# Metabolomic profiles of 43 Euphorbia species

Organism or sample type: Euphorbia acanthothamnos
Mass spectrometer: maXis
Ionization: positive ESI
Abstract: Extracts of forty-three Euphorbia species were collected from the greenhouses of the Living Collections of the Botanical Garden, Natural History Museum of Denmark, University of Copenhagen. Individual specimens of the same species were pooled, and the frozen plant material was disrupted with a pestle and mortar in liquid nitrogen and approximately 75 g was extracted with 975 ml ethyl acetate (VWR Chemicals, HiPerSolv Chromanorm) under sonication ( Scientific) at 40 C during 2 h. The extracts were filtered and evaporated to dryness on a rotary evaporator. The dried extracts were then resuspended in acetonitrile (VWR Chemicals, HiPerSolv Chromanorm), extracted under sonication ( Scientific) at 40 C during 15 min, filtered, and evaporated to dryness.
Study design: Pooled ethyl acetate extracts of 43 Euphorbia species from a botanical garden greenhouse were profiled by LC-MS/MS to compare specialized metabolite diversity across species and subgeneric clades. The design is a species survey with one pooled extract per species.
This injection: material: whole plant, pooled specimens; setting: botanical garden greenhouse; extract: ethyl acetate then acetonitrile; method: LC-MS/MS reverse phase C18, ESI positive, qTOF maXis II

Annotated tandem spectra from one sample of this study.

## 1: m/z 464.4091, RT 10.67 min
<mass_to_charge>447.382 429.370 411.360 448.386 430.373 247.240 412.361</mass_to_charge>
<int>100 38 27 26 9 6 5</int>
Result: Likely formula C29H50O3 ([M+NH4]+, ion C29H54NO3+).
Peak assignments: 447.382 = C29H51O3+ | 429.370 = C29H49O2+ | 411.360 = C29H47O+ | 247.240 = C18H31+

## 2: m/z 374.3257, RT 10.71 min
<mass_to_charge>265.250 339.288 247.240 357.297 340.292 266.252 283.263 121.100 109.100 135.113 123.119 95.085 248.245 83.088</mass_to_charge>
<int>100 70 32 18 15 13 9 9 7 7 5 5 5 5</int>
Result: Lipid MG 18:1 (C21H40O4, [M+NH4]+); chains and positions are not fixed.
Peak assignments: 357.297 = C21H41O4+ | 339.288 = C21H39O3+ | 265.250 = C18H33O+ | 247.240 = C18H31+ | 109.100 = C8H13+ | 95.085 = C7H11+

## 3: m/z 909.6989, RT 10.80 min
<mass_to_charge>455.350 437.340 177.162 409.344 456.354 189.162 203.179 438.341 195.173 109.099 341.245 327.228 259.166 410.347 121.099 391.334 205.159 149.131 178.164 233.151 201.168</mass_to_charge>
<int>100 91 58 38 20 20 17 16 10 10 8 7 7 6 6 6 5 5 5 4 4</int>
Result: Ion formula C60H93O6+; adduct and structure open.
Peak assignments: 455.350 = C30H47O3+ | 437.340 = C30H45O2+ | 409.344 = C29H45O+ | 391.334 = C29H43+ | 341.245 = C23H33O2+ | 203.179 = C15H23+ | 195.173 = C13H23O+ | 189.162 = C14H21+ | 177.162 = C13H21+ | 149.131 = C11H17+

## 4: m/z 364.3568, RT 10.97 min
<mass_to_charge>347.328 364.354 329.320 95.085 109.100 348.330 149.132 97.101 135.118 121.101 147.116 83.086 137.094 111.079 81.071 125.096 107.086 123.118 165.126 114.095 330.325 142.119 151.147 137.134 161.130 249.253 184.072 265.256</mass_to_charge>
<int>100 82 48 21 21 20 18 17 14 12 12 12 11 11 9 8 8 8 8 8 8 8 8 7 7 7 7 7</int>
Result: Ion formula C24H46NO+; adduct and structure open.
Peak assignments: 364.354 = precursor | 347.328 = C24H43O+ | 165.126 = C11H17O+ | 151.147 = C11H19+ | 149.132 = C11H17+ | 147.116 = C11H15+ | 125.096 = C8H13O+ | 111.079 = C7H11O+ | 109.100 = C8H13+ | 97.101 = C7H13+ | 95.085 = C7H11+ | 83.086 = C6H11+

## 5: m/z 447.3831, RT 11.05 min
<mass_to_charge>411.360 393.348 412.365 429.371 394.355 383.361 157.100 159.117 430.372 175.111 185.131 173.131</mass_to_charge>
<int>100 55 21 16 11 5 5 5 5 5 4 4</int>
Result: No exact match. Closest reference: cholestan-6-oxo-3,5-diol (LMST01010126), CC(C)CCCC(C)C1CCC2C3CC(=O)C4(O)CC(O)CCC4(C)C3CCC12C ([M+H]+ 419.3520), shifted by +28.0313 (+C2H4). That gives C29H50O3 ([M+H]+). The scaffold is a hypothesis.
Peak assignments: 429.371 = C29H49O2+ | 411.360 = C29H47O+ | 393.348 = C29H45+ | 185.131 = C14H17+ | 175.111 = C12H15O+ | 173.131 = C13H17+ | 157.100 = C12H13+

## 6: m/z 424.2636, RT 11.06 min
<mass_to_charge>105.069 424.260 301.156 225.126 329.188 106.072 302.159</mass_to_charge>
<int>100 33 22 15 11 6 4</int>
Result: Ion formula C30H34NO+; adduct and structure open.
Peak assignments: 424.260 = precursor | 329.188 = C24H25O+ | 301.156 = C22H21O+ | 225.126 = C16H17O+ | 105.069 = C8H9+
Structure candidates for C30H30O [M+NH4]+, most likely first: 2,4,5-tris(1-phenylethyl)phenol, CC(c1ccccc1)c1cc(C(C)c2ccccc2)c(C(C)c2ccccc2)cc1O, p=0.23 | 2,3,6-tris(1-phenylethyl)phenol, CC(c1ccccc1)c1ccc(C(C)c2ccccc2)c(C(C)c2ccccc2)c1O, p=0.14 | 2,4,6-tris(1-phenylethyl)phenol, CC(c1ccccc1)c1cc(C(C)c2ccccc2)c(O)c(C(C)c2ccccc2)c1, p=0.08 | 2,3,5-tris(1-phenylethyl)phenol, CC(c1ccccc1)c1cc(O)c(C(C)c2ccccc2)c(C(C)c2ccccc2)c1, p=0.05 | 3,4,5-tris(1-phenylethyl)phenol, CC(c1ccccc1)c1cc(O)cc(C(C)c2ccccc2)c1C(C)c1ccccc1, p=0.04 | not listed, p=0.46

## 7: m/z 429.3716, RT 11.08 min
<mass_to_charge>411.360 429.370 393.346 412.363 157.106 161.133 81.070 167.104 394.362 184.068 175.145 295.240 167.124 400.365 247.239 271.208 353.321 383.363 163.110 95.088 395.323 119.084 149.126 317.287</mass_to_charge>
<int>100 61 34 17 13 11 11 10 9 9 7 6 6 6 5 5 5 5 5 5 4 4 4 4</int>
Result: Ion formula C29H49O2+; adduct and structure open.
Peak assignments: 429.370 = precursor | 411.360 = C29H47O+ | 163.110 = C11H15O+ | 119.084 = C9H11+ | 81.070 = C6H9+

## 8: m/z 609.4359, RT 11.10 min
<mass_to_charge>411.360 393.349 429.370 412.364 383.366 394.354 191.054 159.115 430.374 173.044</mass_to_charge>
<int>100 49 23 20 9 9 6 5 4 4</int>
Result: Likely formula C35H60O8 ([M+H]+, ion C35H61O8+). Likely class: Steroids and steroid derivatives.
Peak assignments: 429.370 = C29H49O2+ | 411.360 = C29H47O+ | 383.366 = C28H47+ | 191.054 = C7H11O6+ | 173.044 = C7H9O5+ | 159.115 = C12H15+

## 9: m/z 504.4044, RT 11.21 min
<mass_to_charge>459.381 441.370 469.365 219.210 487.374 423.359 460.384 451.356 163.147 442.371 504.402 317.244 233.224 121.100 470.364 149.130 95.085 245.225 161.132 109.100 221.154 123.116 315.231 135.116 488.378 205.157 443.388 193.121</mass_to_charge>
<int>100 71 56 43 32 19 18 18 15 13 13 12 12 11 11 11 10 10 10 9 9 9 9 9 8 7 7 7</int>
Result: Ion formula C31H54NO4+; adduct and structure open.
Peak assignments: 504.402 = precursor | 487.374 = C31H51O4+ | 469.365 = C31H49O3+ | 459.381 = C30H51O3+ | 441.370 = C30H49O2+ | 423.359 = C30H47O+ | 317.244 = C21H33O2+ | 315.231 = C21H31O2+ | 245.225 = C18H29+ | 233.224 = C17H29+ | 219.210 = C16H27+ | 205.157 = C14H21O+ | 193.121 = C12H17O2+ | 163.147 = C12H19+ | 135.116 = C10H15+ | 123.116 = C9H15+ | 109.100 = C8H13+ | 95.085 = C7H11+

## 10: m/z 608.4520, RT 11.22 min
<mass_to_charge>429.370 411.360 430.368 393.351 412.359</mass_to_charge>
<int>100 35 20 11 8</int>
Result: Likely formula C35H58O7 ([M+NH4]+, ion C35H62NO7+).
Peak assignments: 429.370 = C29H49O2+ | 411.360 = C29H47O+

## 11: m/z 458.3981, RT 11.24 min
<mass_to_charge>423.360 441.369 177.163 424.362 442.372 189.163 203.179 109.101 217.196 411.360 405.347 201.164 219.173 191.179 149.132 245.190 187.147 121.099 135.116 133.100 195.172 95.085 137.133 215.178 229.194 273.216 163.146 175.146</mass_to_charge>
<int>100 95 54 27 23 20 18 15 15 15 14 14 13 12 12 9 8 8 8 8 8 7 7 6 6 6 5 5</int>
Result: Ion formula C30H52NO2+; adduct and structure open.
Peak assignments: 441.369 = C30H49O2+ | 423.360 = C30H47O+ | 411.360 = C29H47O+ | 229.194 = C17H25+ | 219.173 = C15H23O+ | 215.178 = C16H23+ | 203.179 = C15H23+ | 195.172 = C13H23O+ | 191.179 = C14H23+ | 189.163 = C14H21+ | 187.147 = C14H19+ | 177.163 = C13H21+ | 149.132 = C11H17+ | 135.116 = C10H15+ | 133.100 = C10H13+ | 109.101 = C8H13+ | 95.085 = C7H11+

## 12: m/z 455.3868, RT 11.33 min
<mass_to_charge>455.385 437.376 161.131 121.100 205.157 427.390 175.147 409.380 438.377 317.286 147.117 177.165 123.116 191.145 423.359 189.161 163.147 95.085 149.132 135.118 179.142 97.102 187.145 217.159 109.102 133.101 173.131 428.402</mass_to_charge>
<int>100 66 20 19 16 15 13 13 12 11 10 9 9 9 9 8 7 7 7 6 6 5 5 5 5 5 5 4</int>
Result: Ion formula C31H51O2+; adduct and structure open.
Peak assignments: 455.385 = precursor | 437.376 = C31H49O+ | 427.390 = C30H51O+ | 423.359 = C30H47O+ | 409.380 = C30H49+ | 205.157 = C14H21O+ | 179.142 = C12H19O+ | 175.147 = C13H19+ | 173.131 = C13H17+ | 163.147 = C12H19+ | 149.132 = C11H17+ | 133.101 = C10H13+ | 123.116 = C9H15+ | 95.085 = C7H11+

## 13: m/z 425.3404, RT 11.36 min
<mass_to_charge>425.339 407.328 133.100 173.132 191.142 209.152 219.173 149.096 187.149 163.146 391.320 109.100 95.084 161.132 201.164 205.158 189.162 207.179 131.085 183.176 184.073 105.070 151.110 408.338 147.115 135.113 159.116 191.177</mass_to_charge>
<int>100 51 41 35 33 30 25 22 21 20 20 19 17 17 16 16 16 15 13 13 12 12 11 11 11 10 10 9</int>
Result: Ion formula C29H45O2+; adduct and structure open.
Peak assignments: 425.339 = precursor | 408.338 = C29H44O+• | 407.328 = C29H43O+ | 219.173 = C15H23O+ | 209.152 = C13H21O2+ | 205.158 = C14H21O+ | 191.142 = C13H19O+ | 189.162 = C14H21+ | 173.132 = C13H17+ | 159.116 = C12H15+ | 133.100 = C10H13+ | 131.085 = C10H11+ | 109.100 = C8H13+ | 105.070 = C8H9+ | 95.084 = C7H11+

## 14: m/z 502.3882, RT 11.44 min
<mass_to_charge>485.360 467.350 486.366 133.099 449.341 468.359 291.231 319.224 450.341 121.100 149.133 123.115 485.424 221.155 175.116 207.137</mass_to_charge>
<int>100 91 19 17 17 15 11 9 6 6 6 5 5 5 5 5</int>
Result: Likely formula C31H48O4 ([M+NH4]+, ion C31H52NO4+).
Peak assignments: 485.360 = C31H49O4+ | 467.350 = C31H47O3+ | 319.224 = C20H31O3+ | 291.231 = C19H31O2+ | 207.137 = C13H19O2+

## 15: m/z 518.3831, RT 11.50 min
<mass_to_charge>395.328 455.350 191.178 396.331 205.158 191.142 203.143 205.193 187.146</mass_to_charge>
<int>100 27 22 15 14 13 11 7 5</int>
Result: Ion formula C31H52NO5+; adduct and structure open.
Peak assignments: 455.350 = C30H47O3+ | 395.328 = C28H43O+ | 205.193 = C15H25+ | 205.158 = C14H21O+ | 191.178 = C14H23+ | 191.142 = C13H19O+
Structure candidates for C31H48O5 [M+NH4]+, most likely first: CC(=O)OC1CCC2(C)C(CCC3(C)C2CCC2C4C(C(C)=O)CCC4(C(=O)O)CCC23C)C1(C)C, p=0.19 | CC1CCC2(C)CCC3(C)C(=CCC4C5(C)CCC(OC(=O)O)C(C)(C(=O)O)C5CCC43C)C2C1C, p=0.04 | not listed, p=0.77

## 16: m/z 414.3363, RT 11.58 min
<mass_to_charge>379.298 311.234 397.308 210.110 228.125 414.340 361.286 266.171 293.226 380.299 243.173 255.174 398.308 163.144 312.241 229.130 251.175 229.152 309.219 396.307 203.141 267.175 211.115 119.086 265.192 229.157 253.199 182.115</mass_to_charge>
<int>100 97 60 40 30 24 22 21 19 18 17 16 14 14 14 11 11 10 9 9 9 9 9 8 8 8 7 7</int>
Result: Ion formula C27H44NO2+; adduct and structure open.
Peak assignments: 397.308 = C27H41O2+ | 379.298 = C27H39O+ | 361.286 = C27H37+ | 311.234 = C22H31O+ | 243.173 = C17H23O+ | 229.157 = C16H21O+ | 203.141 = C14H19O+ | 119.086 = C9H11+

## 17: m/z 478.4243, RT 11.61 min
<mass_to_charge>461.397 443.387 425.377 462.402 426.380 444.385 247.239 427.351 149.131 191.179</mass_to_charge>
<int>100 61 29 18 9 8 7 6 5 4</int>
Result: Likely formula C30H52O3 ([M+NH4]+, ion C30H56NO3+).
Peak assignments: 461.397 = C30H53O3+ | 443.387 = C30H51O2+ | 425.377 = C30H49O+ | 247.239 = C18H31+ | 191.179 = C14H23+ | 149.131 = C11H17+

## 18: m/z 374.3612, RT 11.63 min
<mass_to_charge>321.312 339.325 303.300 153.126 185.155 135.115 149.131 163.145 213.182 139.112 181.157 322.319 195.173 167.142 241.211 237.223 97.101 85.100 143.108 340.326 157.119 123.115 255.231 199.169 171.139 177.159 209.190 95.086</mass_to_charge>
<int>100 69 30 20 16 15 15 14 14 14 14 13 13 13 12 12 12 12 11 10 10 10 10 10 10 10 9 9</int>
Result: Likely formula C22H44O3 ([M+NH4]+, ion C22H48NO3+).
Peak assignments: 339.325 = C22H43O2+ | 321.312 = C22H41O+ | 195.173 = C13H23O+ | 181.157 = C12H21O+ | 167.142 = C11H19O+ | 153.126 = C10H17O+ | 149.131 = C11H17+ | 135.115 = C10H15+ | 123.115 = C9H15+ | 97.101 = C7H13+ | 85.100 = C6H13+

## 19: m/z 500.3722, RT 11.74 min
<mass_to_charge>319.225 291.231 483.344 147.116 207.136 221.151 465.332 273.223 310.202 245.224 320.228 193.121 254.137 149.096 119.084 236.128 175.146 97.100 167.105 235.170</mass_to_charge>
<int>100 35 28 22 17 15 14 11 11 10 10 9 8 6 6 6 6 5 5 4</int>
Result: Likely formula C31H46O4 ([M+NH4]+, ion C31H50NO4+).
Peak assignments: 483.344 = C31H47O4+ | 465.332 = C31H45O3+ | 319.225 = C20H31O3+ | 291.231 = C19H31O2+ | 254.137 = C13H20NO4+ | 221.151 = C14H21O2+ | 207.136 = C13H19O2+ | 193.121 = C12H17O2+ | 175.146 = C13H19+ | 167.105 = C10H15O2+ | 149.096 = C10H13O+ | 147.116 = C11H15+ | 119.084 = C9H11+ | 97.100 = C7H13+

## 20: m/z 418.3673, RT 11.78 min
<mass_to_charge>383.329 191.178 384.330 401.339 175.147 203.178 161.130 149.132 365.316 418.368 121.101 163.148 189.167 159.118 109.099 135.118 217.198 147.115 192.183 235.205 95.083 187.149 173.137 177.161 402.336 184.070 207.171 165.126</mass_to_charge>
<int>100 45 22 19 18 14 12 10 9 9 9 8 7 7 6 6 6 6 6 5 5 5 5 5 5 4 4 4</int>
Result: Likely formula C27H44O2 ([M+NH4]+, ion C27H48NO2+).
Peak assignments: 418.368 = precursor | 402.336 = C26H44NO2+ | 401.339 = C27H45O2+ | 383.329 = C27H43O+ | 203.178 = C15H23+ | 191.178 = C14H23+ | 175.147 = C13H19+ | 165.126 = C11H17O+ | 163.148 = C12H19+ | 149.132 = C11H17+ | 147.115 = C11H15+

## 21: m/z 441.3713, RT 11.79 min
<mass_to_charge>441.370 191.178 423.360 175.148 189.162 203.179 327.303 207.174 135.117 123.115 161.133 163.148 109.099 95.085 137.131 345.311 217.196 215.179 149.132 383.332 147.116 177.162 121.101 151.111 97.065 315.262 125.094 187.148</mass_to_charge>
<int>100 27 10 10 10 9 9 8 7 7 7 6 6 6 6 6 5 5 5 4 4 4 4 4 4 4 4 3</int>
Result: Ion formula C30H49O2+; adduct and structure open.
Peak assignments: 441.370 = precursor | 423.360 = C30H47O+ | 345.311 = C24H41O+ | 327.303 = C24H39+ | 215.179 = C16H23+ | 207.174 = C14H23O+ | 203.179 = C15H23+ | 191.178 = C14H23+ | 189.162 = C14H21+ | 187.148 = C14H19+ | 177.162 = C13H21+ | 163.148 = C12H19+ | 151.111 = C10H15O+ | 149.132 = C11H17+ | 147.116 = C11H15+ | 137.131 = C10H17+ | 135.117 = C10H15+ | 125.094 = C8H13O+ | 123.115 = C9H15+ | 97.065 = C6H9O+ | 95.085 = C7H11+

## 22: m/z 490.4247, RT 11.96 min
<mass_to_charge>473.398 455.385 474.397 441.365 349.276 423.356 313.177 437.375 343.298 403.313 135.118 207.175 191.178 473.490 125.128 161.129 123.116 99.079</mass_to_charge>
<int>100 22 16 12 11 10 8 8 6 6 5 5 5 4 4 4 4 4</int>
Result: Ion formula C31H56NO3+; adduct and structure open.
Peak assignments: 473.398 = C31H53O3+ | 455.385 = C31H51O2+ | 437.375 = C31H49O+ | 343.298 = C24H39O+ | 191.178 = C14H23+ | 123.116 = C9H15+ | 99.079 = C6H11O+
